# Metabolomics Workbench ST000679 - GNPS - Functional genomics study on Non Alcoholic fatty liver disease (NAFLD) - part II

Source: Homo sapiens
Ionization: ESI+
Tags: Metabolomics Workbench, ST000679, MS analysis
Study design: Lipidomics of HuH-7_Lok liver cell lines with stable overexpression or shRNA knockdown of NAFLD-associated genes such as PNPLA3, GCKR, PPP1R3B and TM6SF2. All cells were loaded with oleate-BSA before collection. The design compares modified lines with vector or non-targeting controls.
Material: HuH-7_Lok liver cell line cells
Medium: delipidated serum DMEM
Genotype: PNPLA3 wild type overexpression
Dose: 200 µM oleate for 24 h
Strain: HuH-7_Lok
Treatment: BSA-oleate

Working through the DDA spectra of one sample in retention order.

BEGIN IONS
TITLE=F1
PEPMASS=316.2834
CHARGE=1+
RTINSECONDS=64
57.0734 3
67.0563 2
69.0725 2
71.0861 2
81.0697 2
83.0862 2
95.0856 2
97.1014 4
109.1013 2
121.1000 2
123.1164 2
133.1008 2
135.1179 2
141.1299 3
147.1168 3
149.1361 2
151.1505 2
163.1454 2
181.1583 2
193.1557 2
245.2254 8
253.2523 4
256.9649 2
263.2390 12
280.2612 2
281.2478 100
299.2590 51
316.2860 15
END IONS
C18H38NO3+; most likely C18H34O3 as [M+NH4]+. No structure assigned. Class: Fatty Acyls.
Peak formulas, by exact mass: 245.2254: C18H29+ (loss of H9NO3); 281.2478: C18H33O2+ (loss of H2O + NH3); 299.2590: C18H35O3+ (loss of NH3); 316.2860: precursor
Structure candidates for C18H34O3 [M+NH4]+, most likely first: 10-Oxooctadecanoic acid, CCCCCCCCC(=O)CCCCCCCCC(=O)O: 0.19; FA 18:1+1O, CCCCCCCCC1OC1CCCCCCCC(=O)O: 0.13; 9-Oxooctadecanoic acid, CCCCCCCCCC(=O)CCCCCCCC(=O)O: 0.10; 8-oxo-octadecanoic acid, CCCCCCCCCCC(=O)CCCCCCC(=O)O: 0.03; 12-Oxooctadecanoic acid, CCCCCCC(=O)CCCCCCCCCCC(=O)O: 0.03; something else: 0.52

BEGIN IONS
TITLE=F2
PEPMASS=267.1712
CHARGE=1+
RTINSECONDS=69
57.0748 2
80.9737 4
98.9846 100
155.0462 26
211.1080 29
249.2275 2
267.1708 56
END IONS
C12H27O4P, seen as [M+H]+; assigned to Tributyl phosphate, CCCCOP(=O)(OCCCC)OCCCC. Class: Organic phosphoric acids and derivatives.
Peak formulas, by exact mass: 98.9846: H4O4P+ (loss of C12H24); 155.0462: C4H12O4P+ (loss of C8H16); 267.1708: precursor
Structure candidates for C12H27O4P [M+H]+, most likely first: Tributyl phosphate, CCCCOP(=O)(OCCCC)OCCCC: 0.92; something else: 0.08

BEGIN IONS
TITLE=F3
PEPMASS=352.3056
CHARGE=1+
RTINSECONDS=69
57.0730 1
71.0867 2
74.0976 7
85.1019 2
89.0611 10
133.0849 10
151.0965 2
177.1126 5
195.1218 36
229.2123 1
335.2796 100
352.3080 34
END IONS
C18H42NO5+; most likely C18H38O5 as [M+NH4]+. No structure assigned. Class: Organooxygen compounds.
Peak formulas, by exact mass: 195.1218: C8H19O5+ (loss of C10H23N); 335.2796: C18H39O5+ (loss of NH3); 352.3080: precursor
Structure candidates for C18H38O5 [M+NH4]+, most likely first: 2-[2-[2-(2-decoxyethoxy)ethoxy]ethoxy]ethanol, CCCCCCCCCCOCCOCCOCCOCCO: 0.49; 2-[2-[2-[2-(8-methylnonoxy)ethoxy]ethoxy]ethoxy]ethanol, CC(C)CCCCCCCOCCOCCOCCOCCO: 0.04; something else: 0.47

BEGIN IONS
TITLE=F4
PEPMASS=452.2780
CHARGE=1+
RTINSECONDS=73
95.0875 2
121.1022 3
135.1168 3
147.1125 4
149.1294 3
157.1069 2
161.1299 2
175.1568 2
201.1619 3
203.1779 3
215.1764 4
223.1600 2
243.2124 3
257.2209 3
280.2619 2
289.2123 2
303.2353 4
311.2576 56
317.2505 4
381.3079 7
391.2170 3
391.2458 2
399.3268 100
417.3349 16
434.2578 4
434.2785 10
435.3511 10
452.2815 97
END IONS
[M+H]+ of LPE 16:1, C21H42NO7P (rule-based lipid annotation).
Peak formulas, by exact mass: 311.2576: C19H35O3+ (loss of C2H8NO4P); 452.2815: precursor

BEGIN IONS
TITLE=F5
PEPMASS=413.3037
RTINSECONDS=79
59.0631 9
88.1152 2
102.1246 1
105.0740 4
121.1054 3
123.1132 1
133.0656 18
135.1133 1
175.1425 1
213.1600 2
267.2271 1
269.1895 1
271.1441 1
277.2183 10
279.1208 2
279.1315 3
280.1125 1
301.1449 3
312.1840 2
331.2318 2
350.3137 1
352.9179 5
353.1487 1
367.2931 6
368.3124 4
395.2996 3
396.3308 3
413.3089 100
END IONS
Not annotated.

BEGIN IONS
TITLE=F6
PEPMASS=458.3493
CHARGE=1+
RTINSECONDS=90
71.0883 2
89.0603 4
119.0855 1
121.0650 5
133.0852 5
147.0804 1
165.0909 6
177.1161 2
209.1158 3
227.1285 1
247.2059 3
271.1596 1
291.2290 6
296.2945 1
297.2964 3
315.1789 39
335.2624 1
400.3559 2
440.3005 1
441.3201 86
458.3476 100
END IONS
C25H48NO6+; most likely C25H44O6 as [M+NH4]+. No structure assigned. Class: Benzene and substituted derivatives.
Peak formulas, by exact mass: 121.0650: C8H9O+; 165.0909: C10H13O2+; 315.1789: C16H27O6+ (loss of C9H21N); 441.3201: C25H45O6+ (loss of NH3); 458.3476: precursor
Structure candidates for C25H44O6 [M+NH4]+, most likely first: CCCCCCC(C)(C)c1ccc(OCCOCCOCCOCCOCCO)cc1: 0.50; CCCCCCCCCc1ccc(OCCOCCOCCOCCOCCO)cc1: 0.06; CCC(C)CCC(CC)c1ccc(OCCOCCOCCOCCOCCO)cc1: 0.04; CCCCCC(C)(CC)c1ccc(OCCOCCOCCOCCOCCO)cc1: 0.04; something else: 0.36

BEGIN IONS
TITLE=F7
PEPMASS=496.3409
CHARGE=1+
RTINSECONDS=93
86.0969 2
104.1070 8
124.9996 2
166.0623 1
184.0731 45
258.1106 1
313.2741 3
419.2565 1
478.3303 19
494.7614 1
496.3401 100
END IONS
Level 3: LPC 16:0 | C24H50NO7P | [M+H]+. Branching and the place of the chain on the backbone are not determined.
Peak formulas, by exact mass: 104.1070: C5H14NO+; 124.9996: C2H6O4P+; 184.0731: C5H15NO4P+; 313.2741: C19H37O3+ (loss of C5H14NO4P); 478.3303: C24H49NO6P+ (loss of H2O); 496.3401: precursor

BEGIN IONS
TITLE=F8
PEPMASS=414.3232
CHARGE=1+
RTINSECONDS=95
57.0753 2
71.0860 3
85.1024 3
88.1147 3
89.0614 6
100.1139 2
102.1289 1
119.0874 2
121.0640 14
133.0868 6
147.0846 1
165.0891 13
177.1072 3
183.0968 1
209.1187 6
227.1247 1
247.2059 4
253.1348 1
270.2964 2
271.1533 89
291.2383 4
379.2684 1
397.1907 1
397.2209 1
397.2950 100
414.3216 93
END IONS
C23H44NO5+; most likely C23H40O5 as [M+NH4]+. No structure assigned.
Peak formulas, by exact mass: 121.0640: C8H9O+; 271.1533: C14H23O5+ (loss of C9H21N); 397.2950: C23H41O5+ (loss of NH3); 414.3216: precursor
Structure candidates for C23H40O5 [M+NH4]+, most likely first: CCCCCCC(C)(C)c1ccc(OCCOCCOCCOCCO)cc1: 0.30; something else: 0.70
